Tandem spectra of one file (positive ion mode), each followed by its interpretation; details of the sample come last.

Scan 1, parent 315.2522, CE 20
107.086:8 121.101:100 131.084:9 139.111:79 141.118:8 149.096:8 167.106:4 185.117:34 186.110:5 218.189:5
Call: Level 3: C18H34O4 | [M+H]+ | Dibutyl sebacate or isomer | CCCCOC(=O)CCCCCCCCC(=O)OCCCC. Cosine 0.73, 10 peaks. RT = 138 s

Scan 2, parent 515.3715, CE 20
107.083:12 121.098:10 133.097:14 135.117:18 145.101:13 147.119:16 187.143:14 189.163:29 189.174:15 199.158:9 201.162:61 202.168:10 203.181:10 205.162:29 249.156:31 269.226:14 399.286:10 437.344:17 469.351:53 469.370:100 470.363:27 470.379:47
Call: The ion is C32H51O5+. RT = 141 s

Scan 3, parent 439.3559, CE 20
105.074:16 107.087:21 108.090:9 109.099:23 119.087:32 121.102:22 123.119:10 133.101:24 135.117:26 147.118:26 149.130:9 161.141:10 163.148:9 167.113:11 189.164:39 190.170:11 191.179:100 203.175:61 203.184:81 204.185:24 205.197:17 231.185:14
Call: The ion is C30H47O2+. RT = 177 s.
Ranked candidates: Oleanolic acid, CC1(C)CCC2(C(=O)O)CCC3(C)C(=CCC4C5(C)CCC(O)C(C)(C)C5CCC43C)C2C1 as [M+H-H2O]+ 0.14; Ursolic acid, CC1CCC2(C(=O)O)CCC3(C)C(=CCC4C5(C)CCC(O)C(C)(C)C5CCC43C)C2C1C as [M+H-H2O]+ 0.13; Ursolic acid (Malol), CC1CC(C(=O)O)C2CCC3(C)C(=CCC4C5(C)CCC(O)C(C)(C)C5CCC43C)C2C1C as [M+H-H2O]+ 0.09; Katonic acid, CC1(C(=O)O)CCC2(C)CCC3(C)C(=CCC4C5(C)CCC(O)C(C)(C)C5CCC43C)C2C1 as [M+H-H2O]+ 0.06; CC(C)C1=C2CCC3(C)C(CCC4C5C6OC(=O)C5(CCC6(C)C)CCC43C)C2(C)CC1 as [M+H]+ 0.04; not listed 0.54

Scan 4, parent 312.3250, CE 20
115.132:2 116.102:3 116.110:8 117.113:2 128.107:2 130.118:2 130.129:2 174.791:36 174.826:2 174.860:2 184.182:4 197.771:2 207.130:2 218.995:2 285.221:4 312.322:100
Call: Not annotated. RT = 195 s

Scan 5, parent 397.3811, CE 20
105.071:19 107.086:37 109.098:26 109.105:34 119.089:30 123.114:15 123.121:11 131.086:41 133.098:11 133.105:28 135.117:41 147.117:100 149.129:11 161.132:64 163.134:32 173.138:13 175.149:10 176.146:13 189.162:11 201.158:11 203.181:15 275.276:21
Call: The ion is C29H49+. May be an in-source fragment. RT = 205 s

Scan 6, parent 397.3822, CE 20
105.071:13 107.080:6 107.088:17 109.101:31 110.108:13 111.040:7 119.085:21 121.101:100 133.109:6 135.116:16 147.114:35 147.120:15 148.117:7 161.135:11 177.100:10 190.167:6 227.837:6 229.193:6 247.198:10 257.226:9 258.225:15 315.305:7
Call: The ion is C29H49+. May be an in-source fragment. RT = 206 s

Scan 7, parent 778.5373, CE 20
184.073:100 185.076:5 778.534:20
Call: Ion C44H77NO8P+, likely [M+H]+ of C44H76NO8P; structure open. Likely class: Glycerophospholipids. RT = 215 s

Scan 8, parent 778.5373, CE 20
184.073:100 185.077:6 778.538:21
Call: Ion C44H77NO8P+, likely [M+H]+ of C44H76NO8P; structure open. Likely class: Glycerophospholipids. RT = 215 s

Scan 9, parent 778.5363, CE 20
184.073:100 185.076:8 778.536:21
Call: Ion C44H77NO8P+, likely [M+H]+ of C44H76NO8P; structure open. Likely class: Glycerophospholipids. RT = 216 s

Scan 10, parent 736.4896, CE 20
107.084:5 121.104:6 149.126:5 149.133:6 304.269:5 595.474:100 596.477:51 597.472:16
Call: PE 36:6, C41H70NO8P, [M+H]+; phosphatidylethanolamine by its class-specific fragments. Only the total of carbons and double bonds is known. RT = 216 s

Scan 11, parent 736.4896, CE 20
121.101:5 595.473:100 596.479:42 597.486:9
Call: [M+H]+ of PE 36:6, C41H70NO8P (rule-based lipid annotation). Only the total of carbons and double bonds is known. RT = 216 s

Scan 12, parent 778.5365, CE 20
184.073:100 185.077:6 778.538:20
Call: Ion C44H77NO8P+, likely [M+H]+ of C44H76NO8P; structure open. RT = 217 s

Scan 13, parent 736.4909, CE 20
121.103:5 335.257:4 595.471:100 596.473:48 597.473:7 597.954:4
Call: phosphatidylethanolamine; PE 36:6; C41H70NO8P; [M+H]+. Sum composition; the individual chains are not resolved. RT = 217 s

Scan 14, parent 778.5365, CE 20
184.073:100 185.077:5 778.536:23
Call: Ion C44H77NO8P+, likely [M+H]+ of C44H76NO8P; structure open. Likely class: Glycerophospholipids. RT = 217 s

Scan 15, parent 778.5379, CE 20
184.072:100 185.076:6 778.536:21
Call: Ion C44H77NO8P+, likely [M+H]+ of C44H76NO8P; structure open. Likely class: Glycerophospholipids. RT = 218 s

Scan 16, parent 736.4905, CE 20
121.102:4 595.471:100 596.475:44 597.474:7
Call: PE 36:6, C41H70NO8P, [M+H]+; phosphatidylethanolamine by its class-specific fragments. RT = 218 s

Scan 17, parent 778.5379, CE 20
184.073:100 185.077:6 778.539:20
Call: Ion C44H77NO8P+, likely [M+H]+ of C44H76NO8P; structure open. Likely class: Glycerophospholipids. RT = 218 s

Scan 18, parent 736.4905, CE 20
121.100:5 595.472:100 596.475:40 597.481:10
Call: Fragments are those of a phosphatidylethanolamine. Mass fits PE 36:6, C41H70NO8P, as [M+H]+. RT = 218 s

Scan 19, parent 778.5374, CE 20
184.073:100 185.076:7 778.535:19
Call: Ion C44H77NO8P+, likely [M+H]+ of C44H76NO8P; structure open. Likely class: Glycerophospholipids. RT = 219 s

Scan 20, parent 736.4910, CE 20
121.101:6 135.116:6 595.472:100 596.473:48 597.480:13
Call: [M+H]+ of PE 36:6, C41H70NO8P (rule-based lipid annotation). Only the total of carbons and double bonds is known. RT = 219 s

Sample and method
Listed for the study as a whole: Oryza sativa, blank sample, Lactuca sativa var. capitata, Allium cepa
Instrument: Waters Xevo G2 Q-Tof
This injection: organism: Actinidia deliciosa; tissue: pericarp
Data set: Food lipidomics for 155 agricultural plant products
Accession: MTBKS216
